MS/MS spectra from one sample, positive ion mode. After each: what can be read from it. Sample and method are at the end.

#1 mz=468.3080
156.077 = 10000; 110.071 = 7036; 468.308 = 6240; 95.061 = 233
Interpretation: The ion is C24H42N3O6+. Likely class: Carboxylic acids and derivatives. Retention 153 s.
Assigned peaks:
  110.071 C5H8N3+
  156.077 C6H10N3O2+
  468.308 C24H42N3O6+ (precursor)

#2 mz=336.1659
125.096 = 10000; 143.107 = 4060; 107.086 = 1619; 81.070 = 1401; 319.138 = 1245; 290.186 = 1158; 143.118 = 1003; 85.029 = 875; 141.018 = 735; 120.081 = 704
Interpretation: The ion is C14H26NO8+. Retention 135 s.
Assigned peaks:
  81.070 C6H9+
  85.029 C4H5O2+
  107.086 C8H11+
  125.096 C8H13O+
  141.018 C6H5O4+
  143.107 C8H15O2+
  319.138 C14H23O8+

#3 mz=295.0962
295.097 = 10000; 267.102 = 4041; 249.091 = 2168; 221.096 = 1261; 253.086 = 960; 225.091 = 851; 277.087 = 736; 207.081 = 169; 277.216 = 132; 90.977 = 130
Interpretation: The ion is C18H15O4+. Retention 159 s.
Assigned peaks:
  207.081 C15H11O+
  221.096 C16H13O+
  225.091 C15H13O2+
  249.091 C17H13O2+
  253.086 C16H13O3+
  267.102 C17H15O3+
  277.087 C18H13O3+
  295.097 C18H15O4+ (precursor)

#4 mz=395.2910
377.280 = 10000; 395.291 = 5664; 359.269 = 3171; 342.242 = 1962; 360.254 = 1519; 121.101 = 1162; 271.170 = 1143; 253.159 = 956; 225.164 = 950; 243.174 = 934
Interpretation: The ion is C22H39N2O4+. Retention 147 s.
Assigned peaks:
  121.101 C9H13+
  342.242 C22H32NO2+
  359.269 C22H35N2O2+
  360.254 C22H34NO3+
  377.280 C22H37N2O3+
  395.291 C22H39N2O4+ (precursor)

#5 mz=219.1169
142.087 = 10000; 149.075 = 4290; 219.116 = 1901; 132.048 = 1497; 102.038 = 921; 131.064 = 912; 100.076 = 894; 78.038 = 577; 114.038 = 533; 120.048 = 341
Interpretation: Ion C9H19N2O2S+, likely [M+H]+ of C9H18N2O2S; structure open. Likely class: Carboxylic acids and derivatives. Retention 158 s.
Assigned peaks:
  78.038 C2H8NS+
  100.076 C5H10NO+
  102.038 C4H8NS+
  114.038 C5H8NS+
  131.064 C5H11N2S+
  132.048 C5H10NOS+
  142.087 C7H12NO2+
  149.075 C5H13N2OS+
  219.116 C9H19N2O2S+ (precursor)
Candidates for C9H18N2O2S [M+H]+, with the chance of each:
  CC(C)C(=O)NCCC(=O)NCCS (in silico), p=16%
  N-[3-oxo-3-(2-sulfanylethylamino)propyl]butanamide, CCCC(=O)NCCC(=O)NCCS, p=8%
  not listed, p=76%

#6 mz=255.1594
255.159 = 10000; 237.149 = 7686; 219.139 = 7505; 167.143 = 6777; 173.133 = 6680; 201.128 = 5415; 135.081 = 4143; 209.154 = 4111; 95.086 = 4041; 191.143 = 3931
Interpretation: The ion is C14H23O4+. Retention 148 s.
Assigned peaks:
  95.086 C7H11+
  135.081 C9H11O+
  167.143 C11H19O+
  173.133 C13H17+
  191.143 C13H19O+
  201.128 C14H17O+
  209.154 C13H21O2+
  219.139 C14H19O2+
  237.149 C14H21O3+
  255.159 C14H23O4+ (precursor)

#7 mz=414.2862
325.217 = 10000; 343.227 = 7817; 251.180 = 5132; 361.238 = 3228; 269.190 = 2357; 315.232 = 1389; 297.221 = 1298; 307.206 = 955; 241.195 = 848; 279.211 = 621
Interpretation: Ion C22H40NO6+, likely [M+NH4]+ of C22H36O6; structure open. Likely class: Steroids and steroid derivatives. Retention 160 s.
Assigned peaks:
  251.180 C19H23+
  269.190 C19H25O+
  279.211 C21H27+
  297.221 C21H29O+
  315.232 C21H31O2+
  325.217 C22H29O2+
  343.227 C22H31O3+
  361.238 C22H33O4+

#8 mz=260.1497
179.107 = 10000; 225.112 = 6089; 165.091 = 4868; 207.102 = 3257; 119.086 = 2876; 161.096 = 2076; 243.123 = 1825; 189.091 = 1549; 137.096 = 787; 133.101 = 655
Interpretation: The ion is C12H22NO5+. Retention 140 s.
Assigned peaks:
  119.086 C9H11+
  133.101 C10H13+
  137.096 C9H13O+
  161.096 C11H13O+
  165.091 C10H13O2+
  179.107 C11H15O2+
  189.091 C12H13O2+
  207.102 C12H15O3+
  225.112 C12H17O4+
  243.123 C12H19O5+

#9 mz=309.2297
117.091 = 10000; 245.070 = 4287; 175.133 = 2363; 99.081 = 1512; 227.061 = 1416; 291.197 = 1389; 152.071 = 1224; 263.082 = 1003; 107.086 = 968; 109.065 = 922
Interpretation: Ion C15H33O6+, likely [M+H]+ of C15H32O6; structure open. Likely class: Organooxygen compounds. Retention 158 s.
Assigned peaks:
  99.081 C6H11O+
  107.086 C8H11+
  109.065 C7H9O+
  117.091 C6H13O2+
  175.133 C9H19O3+
Candidates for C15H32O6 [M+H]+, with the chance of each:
  OCCCOCCCOCCCOCCCOCCCO, p=9%
  PPG (5), CC(O)COC(C)COC(C)COC(C)COC(C)CO, p=6%
  not listed, p=85%

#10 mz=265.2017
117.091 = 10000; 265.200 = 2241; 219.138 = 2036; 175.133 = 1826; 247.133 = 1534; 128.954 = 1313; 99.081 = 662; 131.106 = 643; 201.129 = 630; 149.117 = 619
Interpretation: Ion C13H29O5+, likely [M+H]+ of C13H28O5; structure open. Likely class: Organooxygen compounds. Retention 164 s.
Assigned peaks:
  99.081 C6H11O+
  117.091 C6H13O2+
  131.106 C7H15O2+
  149.117 C7H17O3+
  175.133 C9H19O3+
  265.200 C13H29O5+ (precursor)
Candidates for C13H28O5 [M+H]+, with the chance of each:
  3-[3-[3-(3-methoxypropoxy)propoxy]propoxy]propan-1-ol, COCCCOCCCOCCCOCCCO, p=10%
  2-[2-[2-(2-methoxypropoxy)propoxy]propoxy]propan-1-ol, COC(C)COC(C)COC(C)COC(C)CO, p=9%
  COCC(C)OCC(C)OCC(C)OCC(C)O, p=6%
  not listed, p=75%

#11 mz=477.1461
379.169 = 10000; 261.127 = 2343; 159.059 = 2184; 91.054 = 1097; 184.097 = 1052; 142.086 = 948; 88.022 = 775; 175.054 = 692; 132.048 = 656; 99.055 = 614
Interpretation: Ion C19H30N2O8PS+, likely [M+H]+ of C19H29N2O8PS; structure open. Likely class: Carboxylic acids and derivatives. Retention 159 s.
Assigned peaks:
  88.022 C3H6NS+
  91.054 C7H7+
  99.055 C4H7N2O+
  132.048 C5H10NOS+
  142.086 C7H12NO2+
  159.059 C6H11N2OS+
  184.097 C9H14NO3+
  379.169 C19H27N2O4S+
Candidates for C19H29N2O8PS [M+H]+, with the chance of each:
  CC(C)(COP(=O)(O)O)C(O)C(=O)NCCC(=O)NCCSC(=O)Cc1ccccc1 (in silico), p=22%
  not listed, p=78%

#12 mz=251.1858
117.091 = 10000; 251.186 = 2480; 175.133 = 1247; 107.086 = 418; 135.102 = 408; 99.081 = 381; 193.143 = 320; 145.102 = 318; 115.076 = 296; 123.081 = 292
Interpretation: Ion C12H27O5+, likely [M+H]+ of C12H26O5; structure open. Likely class: Organooxygen compounds. Retention 142 s.
Assigned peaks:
  107.086 C8H11+
  117.091 C6H13O2+
  135.102 C6H15O3+
  175.133 C9H19O3+
  251.186 C12H27O5+ (precursor)
Candidates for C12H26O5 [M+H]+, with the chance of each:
  CC(O)COCC(C)OC(C)COCC(C)O, p=29%
  Tetrapropylene glycol, CC(O)COC(C)COC(C)COC(C)CO, p=18%
  CC(O)COC(C)COCC(C)OCC(C)O, p=17%
  1-[2-[2-(2-hydroxypropoxy)propoxy]propoxy]propan-2-ol, CC(O)COCC(C)OCC(C)OCC(C)O, p=9%
  3-[3-[3-(3-hydroxypropoxy)propoxy]propoxy]propan-1-ol, OCCCOCCCOCCCOCCCO, p=9%
  not listed, p=18%

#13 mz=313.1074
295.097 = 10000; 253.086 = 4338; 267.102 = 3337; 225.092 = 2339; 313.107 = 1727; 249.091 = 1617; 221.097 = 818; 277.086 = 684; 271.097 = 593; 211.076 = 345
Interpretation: The ion is C18H17O5+. Retention 159 s.
Assigned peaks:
  221.097 C16H13O+
  225.092 C15H13O2+
  249.091 C17H13O2+
  253.086 C16H13O3+
  267.102 C17H15O3+
  271.097 C16H15O4+
  277.086 C18H13O3+
  295.097 C18H15O4+
  313.107 C18H17O5+ (precursor)

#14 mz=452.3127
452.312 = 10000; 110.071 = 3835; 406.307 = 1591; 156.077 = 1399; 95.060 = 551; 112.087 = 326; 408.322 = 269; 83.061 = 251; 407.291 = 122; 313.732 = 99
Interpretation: Ion C24H42N3O5+, likely [M+H]+ of C24H41N3O5; structure open. Likely class: Carboxylic acids and derivatives. Retention 179 s.
Assigned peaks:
  83.061 C4H7N2+
  95.060 C5H7N2+
  110.071 C5H8N3+
  112.087 C5H10N3+
  156.077 C6H10N3O2+
  406.307 C23H40N3O3+
  408.322 C23H42N3O3+
  452.312 C24H42N3O5+ (precursor)
Candidates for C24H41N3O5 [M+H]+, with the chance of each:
  O=C(O)CCCCCCCCCCCCCCCCC(=O)NC(Cc1cnc[nH]1)C(=O)O (in silico), p=9%
  O=C(CCCCCCCC1OC1CCCCCCCCO)NC(Cc1cnc[nH]1)C(=O)O (in silico), p=5%
  not listed, p=86%

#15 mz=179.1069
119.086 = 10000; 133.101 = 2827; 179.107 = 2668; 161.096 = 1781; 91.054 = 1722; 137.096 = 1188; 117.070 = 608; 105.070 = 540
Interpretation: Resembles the [M+H-H2O]+ spectrum of 3-hydroxy-4,6-nonadienoic acid (CCC=CC=CC(O)CC(=O)O, m/z 153.0910); the precursor differs by +C2H2. Ion formula C11H15O2+. Suggests C2H2 more (two carbons and a double bond). The formula is firmer than the structure. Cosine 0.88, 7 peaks. Retention 141 s.
Assigned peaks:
  91.054 C7H7+
  105.070 C8H9+
  117.070 C9H9+
  119.086 C9H11+
  133.101 C10H13+
  137.096 C9H13O+
  161.096 C11H13O+
  179.107 C11H15O2+ (precursor)

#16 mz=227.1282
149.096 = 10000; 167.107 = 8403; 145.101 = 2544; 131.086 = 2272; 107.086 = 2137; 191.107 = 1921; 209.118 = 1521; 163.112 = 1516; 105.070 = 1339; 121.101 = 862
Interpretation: Ion C12H19O4+, likely [M+H]+ of C12H18O4; structure open. Retention 142 s.
Assigned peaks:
  105.070 C8H9+
  107.086 C8H11+
  121.101 C9H13+
  131.086 C10H11+
  145.101 C11H13+
  149.096 C10H13O+
  163.112 C11H15O+
  167.107 C10H15O2+
  191.107 C12H15O2+
  209.118 C12H17O3+

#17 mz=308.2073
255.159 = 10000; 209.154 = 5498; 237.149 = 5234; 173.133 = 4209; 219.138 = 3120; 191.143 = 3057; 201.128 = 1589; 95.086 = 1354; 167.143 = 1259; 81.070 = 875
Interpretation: Ion C14H30NO6+, likely [M+NH4]+ of C14H26O6; structure open. Retention 149 s.
Assigned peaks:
  81.070 C6H9+
  95.086 C7H11+
  167.143 C11H19O+
  173.133 C13H17+
  191.143 C13H19O+
  209.154 C13H21O2+
  219.138 C14H19O2+
  237.149 C14H21O3+
  255.159 C14H23O4+

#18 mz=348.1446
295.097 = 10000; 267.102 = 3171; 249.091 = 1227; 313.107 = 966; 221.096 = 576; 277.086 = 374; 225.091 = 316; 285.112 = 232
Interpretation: The ion is C18H22NO6+. Retention 161 s.
Assigned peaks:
  221.096 C16H13O+
  249.091 C17H13O2+
  267.102 C17H15O3+
  295.097 C18H15O4+
  313.107 C18H17O5+

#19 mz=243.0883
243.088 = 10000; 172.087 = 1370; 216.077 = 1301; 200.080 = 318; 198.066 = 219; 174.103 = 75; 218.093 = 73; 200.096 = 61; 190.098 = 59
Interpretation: [M+H]+ of lumichrome (C12H10N4O2); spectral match. c1c(C)c(C)cc2nc3[nH]c(=O)[nH]c(=O)c3nc12. Belongs to Organoheterocyclic compounds > Pteridines and derivatives. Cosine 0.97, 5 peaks. Retention 156 s.
Assigned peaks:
  172.087 C10H10N3+
  198.066 C11H8N3O+
  216.077 C11H10N3O2+
  243.088 C12H11N4O2+ (precursor)

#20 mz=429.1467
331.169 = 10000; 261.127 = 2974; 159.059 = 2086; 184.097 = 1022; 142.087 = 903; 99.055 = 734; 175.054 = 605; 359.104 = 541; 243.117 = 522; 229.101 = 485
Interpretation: Ion C15H30N2O8PS+, likely [M+H]+ of C15H29N2O8PS; structure open. Likely class: Carboxylic acids and derivatives. Retention 139 s.
Assigned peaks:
  99.055 C4H7N2O+
  142.087 C7H12NO2+
  159.059 C6H11N2OS+
  184.097 C9H14NO3+
  229.101 C10H17N2O2S+
  243.117 C11H19N2O2S+
  261.127 C11H21N2O3S+
  331.169 C15H27N2O4S+
  359.104 C11H24N2O7PS+
Candidates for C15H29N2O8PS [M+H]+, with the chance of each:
  butanoyl-4'-phosphopantetheine, CCCC(=O)SCCNC(=O)CCNC(=O)C(O)C(C)(C)COP(=O)(O)O, p=48%
  not listed, p=52%

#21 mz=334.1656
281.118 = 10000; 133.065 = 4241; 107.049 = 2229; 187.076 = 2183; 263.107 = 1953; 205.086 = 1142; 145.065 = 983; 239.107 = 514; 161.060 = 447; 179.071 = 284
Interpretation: The ion is C18H24NO5+. Retention 153 s.
Assigned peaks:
  107.049 C7H7O+
  133.065 C9H9O+
  145.065 C10H9O+
  161.060 C10H9O2+
  187.076 C12H11O2+
  205.086 C12H13O3+
  239.107 C16H15O2+
  263.107 C18H15O2+
  281.118 C18H17O3+

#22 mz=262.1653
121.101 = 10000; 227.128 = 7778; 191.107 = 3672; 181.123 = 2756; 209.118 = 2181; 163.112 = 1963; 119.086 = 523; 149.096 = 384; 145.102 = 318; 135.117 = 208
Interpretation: The ion is C12H24NO5+. Retention 136 s.
Assigned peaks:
  119.086 C9H11+
  121.101 C9H13+
  163.112 C11H15O+
  181.123 C11H17O2+
  191.107 C12H15O2+
  209.118 C12H17O3+
  227.128 C12H19O4+

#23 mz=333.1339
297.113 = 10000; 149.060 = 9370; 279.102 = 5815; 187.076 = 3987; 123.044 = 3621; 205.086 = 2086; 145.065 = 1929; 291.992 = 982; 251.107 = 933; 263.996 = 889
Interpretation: The ion is C18H21O6+. Retention 135 s.
Assigned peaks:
  123.044 C7H7O2+
  145.065 C10H9O+
  149.060 C9H9O2+
  187.076 C12H11O2+
  205.086 C12H13O3+
  251.107 C17H15O2+
  279.102 C18H15O3+
  297.113 C18H17O4+

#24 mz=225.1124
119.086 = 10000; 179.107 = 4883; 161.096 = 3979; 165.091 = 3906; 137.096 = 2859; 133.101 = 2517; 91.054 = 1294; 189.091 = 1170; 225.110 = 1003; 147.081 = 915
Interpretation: The ion is C12H17O4+. Retention 141 s.
Assigned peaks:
  91.054 C7H7+
  119.086 C9H11+
  133.101 C10H13+
  137.096 C9H13O+
  147.081 C10H11O+
  161.096 C11H13O+
  165.091 C10H13O2+
  179.107 C11H15O2+
  189.091 C12H13O2+

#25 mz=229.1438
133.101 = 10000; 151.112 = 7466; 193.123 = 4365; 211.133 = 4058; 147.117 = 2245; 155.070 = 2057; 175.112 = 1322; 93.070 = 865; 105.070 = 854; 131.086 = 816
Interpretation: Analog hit: 12-hydroxyjasmonic acid | O=C(O)CC1CCC(=O)C1CC=CCCO | [M+H]+ | delta +2.0157 | +H2. Ion C12H21O4+, neutral C12H20O4. The scaffold is a hypothesis. Retention 138 s.
Assigned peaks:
  93.070 C7H9+
  105.070 C8H9+
  131.086 C10H11+
  133.101 C10H13+
  147.117 C11H15+
  151.112 C10H15O+
  155.070 C8H11O3+
  175.112 C12H15O+
  193.123 C12H17O2+
  211.133 C12H19O3+

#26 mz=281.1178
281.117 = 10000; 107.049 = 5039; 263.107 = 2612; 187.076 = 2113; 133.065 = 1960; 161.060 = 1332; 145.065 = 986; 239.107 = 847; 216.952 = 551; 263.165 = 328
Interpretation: The ion is C18H17O3+. Retention 154 s.
Assigned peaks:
  107.049 C7H7O+
  133.065 C9H9O+
  145.065 C10H9O+
  161.060 C10H9O2+
  187.076 C12H11O2+
  239.107 C16H15O2+
  263.107 C18H15O2+
  281.117 C18H17O3+ (precursor)

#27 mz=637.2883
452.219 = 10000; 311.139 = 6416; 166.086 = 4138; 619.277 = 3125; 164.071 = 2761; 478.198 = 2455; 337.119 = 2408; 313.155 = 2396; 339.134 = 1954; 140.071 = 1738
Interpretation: Ion C33H41N4O9+, likely [M+H]+ of C33H40N4O9; structure open. Likely class: Tetrapyrroles and derivatives. Retention 141 s.
Assigned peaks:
  140.071 C7H10NO2+
  164.071 C9H10NO2+
  166.086 C9H12NO2+
  311.139 C18H19N2O3+
  313.155 C18H21N2O3+
  337.119 C19H17N2O4+
  339.134 C19H19N2O4+
  452.219 C25H30N3O5+
  478.198 C26H28N3O6+
  619.277 C33H39N4O8+
Candidates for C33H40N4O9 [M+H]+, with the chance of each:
  CC1=C(CCC(=O)O)C(=Cc2[nH]c(CC3NC(=O)C(C(O)CO)=C3C)c(C)c2CCC(=O)O)N=C1C=C1NC(=O)C(C)=C1CCO (in silico), p=6%
  Cc1c(C=O)[nH]c(Cc2[nH]c3c(c2C)C(=O)C(C(=O)O)C3c2[nH]c(CC3NC(=O)C(CO)C3C)c(C)c2CCC(=O)O)c1CCO (in silico), p=5%
  not listed, p=89%

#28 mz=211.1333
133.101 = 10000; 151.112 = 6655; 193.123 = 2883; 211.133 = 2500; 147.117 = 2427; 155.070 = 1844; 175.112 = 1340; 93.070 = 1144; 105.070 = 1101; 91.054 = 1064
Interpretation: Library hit: Jasmonic acid; C12H18O3; [M+H]+; CCC=CCC1C(=O)CCC1CC(=O)O. Belongs to Lipids and lipid-like molecules > Fatty Acyls. May be an in-source fragment of scan 25. Retention 138 s.
Assigned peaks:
  91.054 C7H7+
  93.070 C7H9+
  105.070 C8H9+
  133.101 C10H13+
  147.117 C11H15+
  151.112 C10H15O+ (*C1CCC(=O)C1CC=CCC)
  155.070 C8H11O3+ (*CC1C(=O)CCC1CC(=O)O)
  175.112 C12H15O+
  193.123 C12H17O2+
  211.133 C12H19O3+ (precursor)

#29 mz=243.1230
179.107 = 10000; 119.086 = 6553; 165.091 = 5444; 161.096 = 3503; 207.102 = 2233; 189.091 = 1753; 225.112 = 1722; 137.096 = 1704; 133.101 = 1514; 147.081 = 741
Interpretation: The ion is C12H19O5+. Retention 140 s.
Assigned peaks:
  119.086 C9H11+
  133.101 C10H13+
  137.096 C9H13O+
  147.081 C10H11O+
  161.096 C11H13O+
  165.091 C10H13O2+
  179.107 C11H15O2+
  189.091 C12H13O2+
  207.102 C12H15O3+
  225.112 C12H17O4+

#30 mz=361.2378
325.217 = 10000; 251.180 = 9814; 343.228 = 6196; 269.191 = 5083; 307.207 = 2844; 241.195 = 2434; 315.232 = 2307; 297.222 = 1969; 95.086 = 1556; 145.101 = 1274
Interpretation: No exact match. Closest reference: Rhomotoxin, CC1(O)CC23CC(O)C4(O)C(C5OC5C4(C)C)C(C)(O)C2CCC1C3O ([M+H-2H2O]+ 333.2060), shifted by +28.0313 (+C2H4). Ion formula C22H33O4+. The scaffold is a hypothesis. Retention 161 s.
Assigned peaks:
  251.180 C19H23+
  269.191 C19H25O+
  297.222 C21H29O+
  307.207 C22H27O+
  315.232 C21H31O2+
  325.217 C22H29O2+
  343.228 C22H31O3+

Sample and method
Source: Mus musculus
MS platform: Q Exactive
Study design: Fecal metabolomics of mice lacking the bile acid regulators Fxr and Shp (double knockout) and wild type, of both sexes, to study sex differences in bile acid excretion and liver cancer risk. Two samples come from mice given a bile acid sequestrant (cholestyramine).
Method: LC-MS/MS positive mode, Q Exactive, C18
Extract: 50% methanol in water
Material: feces
Study: Sex differences in HCC mouse fecal
Tags: bile acids, cholestasis, sex differences, fecal
